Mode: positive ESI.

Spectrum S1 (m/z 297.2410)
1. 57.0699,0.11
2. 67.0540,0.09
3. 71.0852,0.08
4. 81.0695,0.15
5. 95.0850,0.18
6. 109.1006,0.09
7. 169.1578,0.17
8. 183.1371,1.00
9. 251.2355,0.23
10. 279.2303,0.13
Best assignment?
Composition C18H33O3+; not identified further. Elutes at 617 s.
Annotated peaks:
  57.0699 C4H9+
  67.0540 C5H7+
  71.0852 C5H11+
  81.0695 C6H9+
  95.0850 C7H11+
  109.1006 C8H13+
  169.1578 C11H21O+
  183.1371 C11H19O2+
  251.2355 C17H31O+ (loss of CH2O2)
  279.2303 C18H31O2+ (loss of H2O)

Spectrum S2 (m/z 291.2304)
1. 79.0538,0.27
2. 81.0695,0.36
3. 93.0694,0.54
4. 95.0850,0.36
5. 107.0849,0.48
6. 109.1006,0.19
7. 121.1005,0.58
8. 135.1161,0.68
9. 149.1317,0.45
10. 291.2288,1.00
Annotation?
Composition C19H31O2+; not identified further. Elutes at 618 s.
Annotated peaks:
  79.0538 C6H7+
  81.0695 C6H9+
  93.0694 C7H9+
  95.0850 C7H11+
  107.0849 C8H11+
  109.1006 C8H13+
  121.1005 C9H13+
  135.1161 C10H15+
  149.1317 C11H17+
  291.2288 precursor

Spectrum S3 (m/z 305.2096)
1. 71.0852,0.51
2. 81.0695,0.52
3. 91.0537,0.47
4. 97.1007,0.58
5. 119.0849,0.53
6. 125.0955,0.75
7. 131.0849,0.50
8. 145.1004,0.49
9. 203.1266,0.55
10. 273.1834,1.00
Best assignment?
Composition C19H29O3+; not identified further. Elutes at 618 s.
Annotated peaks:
  71.0852 C5H11+
  81.0695 C6H9+
  91.0537 C7H7+
  97.1007 C7H13+
  119.0849 C9H11+
  125.0955 C8H13O+
  131.0849 C10H11+
  145.1004 C11H13+
  273.1834 C18H25O2+ (loss of CH4O)

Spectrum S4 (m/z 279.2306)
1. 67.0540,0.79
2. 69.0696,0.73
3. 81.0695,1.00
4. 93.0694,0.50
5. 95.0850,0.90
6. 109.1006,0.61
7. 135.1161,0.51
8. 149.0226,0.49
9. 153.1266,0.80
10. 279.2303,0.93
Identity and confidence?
Composition C18H31O2+; not identified further. Elutes at 618 s.
Annotated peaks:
  67.0540 C5H7+
  69.0696 C5H9+
  81.0695 C6H9+
  93.0694 C7H9+
  95.0850 C7H11+
  109.1006 C8H13+
  135.1161 C10H15+
  153.1266 C10H17O+
  279.2303 precursor

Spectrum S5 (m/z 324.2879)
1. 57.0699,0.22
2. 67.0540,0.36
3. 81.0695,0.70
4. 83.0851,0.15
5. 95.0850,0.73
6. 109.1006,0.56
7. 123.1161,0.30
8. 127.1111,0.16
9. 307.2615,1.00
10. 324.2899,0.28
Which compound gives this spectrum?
Composition C20H38NO2+; not identified further. Elutes at 619 s.
Annotated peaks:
  57.0699 C4H9+
  67.0540 C5H7+
  81.0695 C6H9+
  83.0851 C6H11+
  95.0850 C7H11+
  109.1006 C8H13+
  123.1161 C9H15+
  127.1111 C8H15O+
  307.2615 C20H35O2+ (loss of NH3)
  324.2899 precursor

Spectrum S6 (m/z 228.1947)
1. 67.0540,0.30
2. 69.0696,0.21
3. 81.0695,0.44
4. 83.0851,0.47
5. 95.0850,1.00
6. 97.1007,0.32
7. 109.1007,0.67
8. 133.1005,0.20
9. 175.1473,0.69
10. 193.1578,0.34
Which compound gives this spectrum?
Composition C13H26NO2+; not identified further. Elutes at 621 s.
Annotated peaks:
  67.0540 C5H7+
  69.0696 C5H9+
  81.0695 C6H9+
  83.0851 C6H11+
  95.0850 C7H11+
  97.1007 C7H13+
  109.1007 C8H13+
  133.1005 C10H13+ (loss of C3H13NO2)
  175.1473 C13H19+ (loss of 2 H2O + NH3)
  193.1578 C13H21O+ (loss of H2O + NH3)

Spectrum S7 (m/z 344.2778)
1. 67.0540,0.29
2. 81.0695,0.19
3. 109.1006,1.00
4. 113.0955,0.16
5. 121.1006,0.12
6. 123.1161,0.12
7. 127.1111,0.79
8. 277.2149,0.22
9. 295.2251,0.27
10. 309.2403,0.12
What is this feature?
Composition C19H38NO4+; not identified further. Elutes at 621 s.
Annotated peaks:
  67.0540 C5H7+
  81.0695 C6H9+
  109.1006 C8H13+
  113.0955 C7H13O+
  121.1006 C9H13+
  123.1161 C9H15+
  127.1111 C8H15O+
  277.2149 C18H29O2+ (loss of CH9NO2)
  295.2251 C18H31O3+ (loss of CH7NO)
  309.2403 C19H33O3+ (loss of H2O + NH3)

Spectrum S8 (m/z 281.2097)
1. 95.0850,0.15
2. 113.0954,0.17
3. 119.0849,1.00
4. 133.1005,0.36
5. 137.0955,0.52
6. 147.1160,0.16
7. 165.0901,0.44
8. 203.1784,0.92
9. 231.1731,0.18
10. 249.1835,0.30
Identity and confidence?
Composition C17H29O3+; not identified further. Elutes at 623 s.
Annotated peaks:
  95.0850 C7H11+
  113.0954 C7H13O+
  119.0849 C9H11+
  133.1005 C10H13+
  137.0955 C9H13O+
  147.1160 C11H15+
  165.0901 C10H13O2+
  203.1784 C15H23+ (loss of C2H6O3)
  231.1731 C16H23O+ (loss of CH6O2)
  249.1835 C16H25O2+ (loss of CH4O)

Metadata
Source given for the study: environmental samples
Method: laboratory 30
Extract: PPL solid-phase extraction
Material: algae extract
Study: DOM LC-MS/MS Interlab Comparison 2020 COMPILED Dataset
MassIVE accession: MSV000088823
